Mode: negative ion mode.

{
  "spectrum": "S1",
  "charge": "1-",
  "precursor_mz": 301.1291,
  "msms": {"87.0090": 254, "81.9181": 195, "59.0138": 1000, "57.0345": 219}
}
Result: Composition C14H21O7-; not identified further. Retention 4.4 min. Collision energy 30.
Fragment ions: 87.0090 C3H3O3-; 59.0138 C2H3O2-; 57.0345 C3H5O-

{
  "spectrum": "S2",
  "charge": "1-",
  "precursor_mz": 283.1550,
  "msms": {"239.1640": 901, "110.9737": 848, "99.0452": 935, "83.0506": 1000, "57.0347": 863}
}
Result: Composition C15H23O5-; not identified further. Retention 4.5 min. Collision energy 30.
Fragment ions: 99.0452 C5H7O2- (loss of C10H16O3); 83.0506 C5H7O-; 57.0347 C3H5O-

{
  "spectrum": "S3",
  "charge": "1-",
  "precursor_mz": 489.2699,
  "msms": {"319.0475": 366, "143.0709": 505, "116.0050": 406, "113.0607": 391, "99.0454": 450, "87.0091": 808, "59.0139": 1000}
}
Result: Composition C24H41O10-; not identified further. Retention 4.5 min. Collision energy 30.
Fragment ions: 143.0709 C7H11O3-; 113.0607 C6H9O2-; 99.0454 C5H7O2-; 87.0091 C3H3O3-; 59.0139 C2H3O2-

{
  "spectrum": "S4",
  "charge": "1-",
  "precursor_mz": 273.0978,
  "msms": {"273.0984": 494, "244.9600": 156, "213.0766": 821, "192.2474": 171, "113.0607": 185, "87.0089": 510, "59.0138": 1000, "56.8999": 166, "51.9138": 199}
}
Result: Composition C12H17O7-; not identified further. Retention 4.5 min. Collision energy 30.
Fragment ions: 273.0984 C12H17O7- precursor; 213.0766 C10H13O5- (loss of C2H4O2); 113.0607 C6H9O2- (loss of C6H8O5); 87.0089 C3H3O3- (loss of C9H14O4); 59.0138 C2H3O2-

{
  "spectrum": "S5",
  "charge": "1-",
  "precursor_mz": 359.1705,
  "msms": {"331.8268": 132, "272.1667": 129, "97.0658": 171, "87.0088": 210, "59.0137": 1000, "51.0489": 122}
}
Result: Composition C17H27O8-; not identified further. Retention 4.5 min. Collision energy 30.
Fragment ions: 97.0658 C6H9O-; 87.0088 C3H3O3-; 59.0137 C2H3O2-

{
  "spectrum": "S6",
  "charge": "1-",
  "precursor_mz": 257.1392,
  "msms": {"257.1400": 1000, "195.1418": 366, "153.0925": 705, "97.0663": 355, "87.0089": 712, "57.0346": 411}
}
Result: Composition C13H21O5-; not identified further. Retention 4.5 min. Collision energy 30.
Fragment ions: 257.1400 C13H21O5- precursor; 153.0925 C9H13O2- (loss of C4H8O3); 97.0663 C6H9O- (loss of C7H12O4); 87.0089 C3H3O3- (loss of C10H18O2); 57.0346 C3H5O-

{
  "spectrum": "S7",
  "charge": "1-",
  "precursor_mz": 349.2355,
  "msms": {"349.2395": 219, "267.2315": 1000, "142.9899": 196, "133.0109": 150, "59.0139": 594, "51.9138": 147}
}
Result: Composition C19H34NaO4-; not identified further. This ion alone may not settle the call. Retention 4.5 min. Collision energy 30.
Fragment ions: 349.2395 C19H34NaO4- precursor; 267.2315 C15H32NaO2- (loss of C4H2O2); 59.0139 C2H3O2-

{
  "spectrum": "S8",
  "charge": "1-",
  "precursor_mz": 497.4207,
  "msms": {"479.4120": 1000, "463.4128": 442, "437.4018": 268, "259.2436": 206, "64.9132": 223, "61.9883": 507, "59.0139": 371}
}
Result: Composition C30H57O5-; not identified further. Retention 4.5 min. Collision energy 30.
Fragment ions: 479.4120 C30H55O4- (loss of H2O); 259.2436 C19H31-; 59.0139 C2H3O2-

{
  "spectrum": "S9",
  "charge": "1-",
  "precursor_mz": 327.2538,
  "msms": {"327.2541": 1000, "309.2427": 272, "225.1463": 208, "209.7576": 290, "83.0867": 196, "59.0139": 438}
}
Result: Composition C19H35O4-; not identified further. Retention 4.5 min. Collision energy 30.
Fragment ions: 327.2541 C19H35O4- precursor; 309.2427 C19H33O3- (loss of H2O); 83.0867 C6H11-; 59.0139 C2H3O2-

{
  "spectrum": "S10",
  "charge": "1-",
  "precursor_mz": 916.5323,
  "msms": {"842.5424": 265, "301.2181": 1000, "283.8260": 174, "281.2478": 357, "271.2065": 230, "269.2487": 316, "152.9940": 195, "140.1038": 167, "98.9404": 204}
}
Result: Composition C48H80NNaO12P-; not identified further. This ion alone may not settle the call. Retention 4.5 min. Collision energy 30.
Fragment ions: 301.2181 C20H29O2-; 281.2478 C18H33O2-; 271.2065 C19H27O-; 269.2487 C17H33O2-; 152.9940 CH7NaO5P-

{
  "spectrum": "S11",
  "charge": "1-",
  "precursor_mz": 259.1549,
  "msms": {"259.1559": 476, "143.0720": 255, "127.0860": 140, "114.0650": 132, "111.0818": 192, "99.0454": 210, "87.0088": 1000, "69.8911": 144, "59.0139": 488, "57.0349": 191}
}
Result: Composition C13H23O5-; not identified further. Retention 4.5 min. Collision energy 30.
Fragment ions: 259.1559 C13H23O5- precursor; 143.0720 C7H11O3- (loss of C6H12O2); 111.0818 C7H11O- (loss of C6H12O4); 99.0454 C5H7O2- (loss of C8H16O3); 87.0088 C3H3O3- (loss of C10H20O2); 59.0139 C2H3O2-; 57.0349 C3H5O-

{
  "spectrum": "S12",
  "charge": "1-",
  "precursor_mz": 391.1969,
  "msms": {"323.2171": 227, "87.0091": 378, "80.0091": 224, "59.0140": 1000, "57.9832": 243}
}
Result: Composition C18H31O9-; not identified further. Retention 4.5 min. Collision energy 30.
Fragment ions: 87.0091 C3H3O3-; 59.0140 C2H3O2-

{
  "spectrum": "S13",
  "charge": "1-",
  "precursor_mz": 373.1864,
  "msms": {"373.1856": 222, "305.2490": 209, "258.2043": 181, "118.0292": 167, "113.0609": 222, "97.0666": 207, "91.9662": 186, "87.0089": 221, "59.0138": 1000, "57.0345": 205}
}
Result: Composition C18H29O8-; not identified further. Retention 4.5 min. Collision energy 30.
Fragment ions: 373.1856 C18H29O8- precursor; 113.0609 C6H9O2-; 97.0666 C6H9O-; 87.0089 C3H3O3-; 59.0138 C2H3O2-; 57.0345 C3H5O-

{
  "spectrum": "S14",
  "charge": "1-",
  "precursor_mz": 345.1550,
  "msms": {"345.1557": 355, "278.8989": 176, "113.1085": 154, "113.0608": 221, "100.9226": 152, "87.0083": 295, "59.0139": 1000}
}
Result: Composition C16H25O8-; not identified further. Retention 4.5 min. Collision energy 30.
Fragment ions: 345.1557 C16H25O8- precursor; 113.0608 C6H9O2-; 87.0083 C3H3O3-; 59.0139 C2H3O2-

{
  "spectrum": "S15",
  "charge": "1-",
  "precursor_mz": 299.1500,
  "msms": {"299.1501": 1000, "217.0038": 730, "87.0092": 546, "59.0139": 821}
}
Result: Composition C15H23O6-; not identified further. This ion alone may not settle the call. Retention 4.5 min. Collision energy 30.
Fragment ions: 299.1501 C15H23O6- precursor; 87.0092 C3H3O3-; 59.0139 C2H3O2-

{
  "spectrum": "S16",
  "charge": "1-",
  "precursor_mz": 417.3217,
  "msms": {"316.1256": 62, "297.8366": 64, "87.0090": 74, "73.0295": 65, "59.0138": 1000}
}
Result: Composition C23H45O6-; not identified further. Retention 4.5 min. Collision energy 30.
Fragment ions: 87.0090 C3H3O3-; 73.0295 C3H5O2-; 59.0138 C2H3O2-

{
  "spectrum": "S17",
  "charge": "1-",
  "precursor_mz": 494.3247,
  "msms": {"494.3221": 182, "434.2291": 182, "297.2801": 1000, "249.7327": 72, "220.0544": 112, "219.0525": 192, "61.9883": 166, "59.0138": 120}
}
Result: Composition C24H49NO7P-; not identified further. Likely class: Glycerophospholipids. Retention 4.5 min. Collision energy 30.
Fragment ions: 494.3221 C24H49NO7P- precursor; 297.2801 C19H37O2- (loss of C5H12NO5P); 59.0138 C2H3O2-

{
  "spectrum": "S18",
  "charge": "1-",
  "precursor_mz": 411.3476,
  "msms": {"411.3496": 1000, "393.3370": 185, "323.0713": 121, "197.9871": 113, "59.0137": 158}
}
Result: Composition C25H47O4-; not identified further. Likely class: Fatty Acyls. Retention 4.5 min. Collision energy 30.
Fragment ions: 411.3496 C25H47O4- precursor; 393.3370 C25H45O3- (loss of H2O); 59.0137 C2H3O2-

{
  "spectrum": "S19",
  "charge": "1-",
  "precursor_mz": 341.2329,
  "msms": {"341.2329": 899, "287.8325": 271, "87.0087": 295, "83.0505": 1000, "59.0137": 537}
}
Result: Composition C19H33O5-; not identified further. Retention 4.5 min. Collision energy 30.
Fragment ions: 341.2329 C19H33O5- precursor; 87.0087 C3H3O3-; 83.0505 C5H7O-; 59.0137 C2H3O2-

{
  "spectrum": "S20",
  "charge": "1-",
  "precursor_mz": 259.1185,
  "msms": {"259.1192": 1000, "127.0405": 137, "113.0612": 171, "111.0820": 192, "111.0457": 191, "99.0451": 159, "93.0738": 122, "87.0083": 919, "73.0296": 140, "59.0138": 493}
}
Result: Composition C12H19O6-; not identified further. Retention 4.5 min. Collision energy 30.
Fragment ions: 259.1192 C12H19O6- precursor; 127.0405 C6H7O3- (loss of C6H12O3); 113.0612 C6H9O2- (loss of C6H10O4); 111.0820 C7H11O- (loss of C5H8O5); 111.0457 C6H7O2- (loss of C6H12O4); 99.0451 C5H7O2- (loss of C7H12O4); 87.0083 C3H3O3- (loss of C9H16O3); 73.0296 C3H5O2- (loss of C9H14O4); 59.0138 C2H3O2-

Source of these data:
Acquired on: Thermo Orbitrap ID-X Tribrid
Preparation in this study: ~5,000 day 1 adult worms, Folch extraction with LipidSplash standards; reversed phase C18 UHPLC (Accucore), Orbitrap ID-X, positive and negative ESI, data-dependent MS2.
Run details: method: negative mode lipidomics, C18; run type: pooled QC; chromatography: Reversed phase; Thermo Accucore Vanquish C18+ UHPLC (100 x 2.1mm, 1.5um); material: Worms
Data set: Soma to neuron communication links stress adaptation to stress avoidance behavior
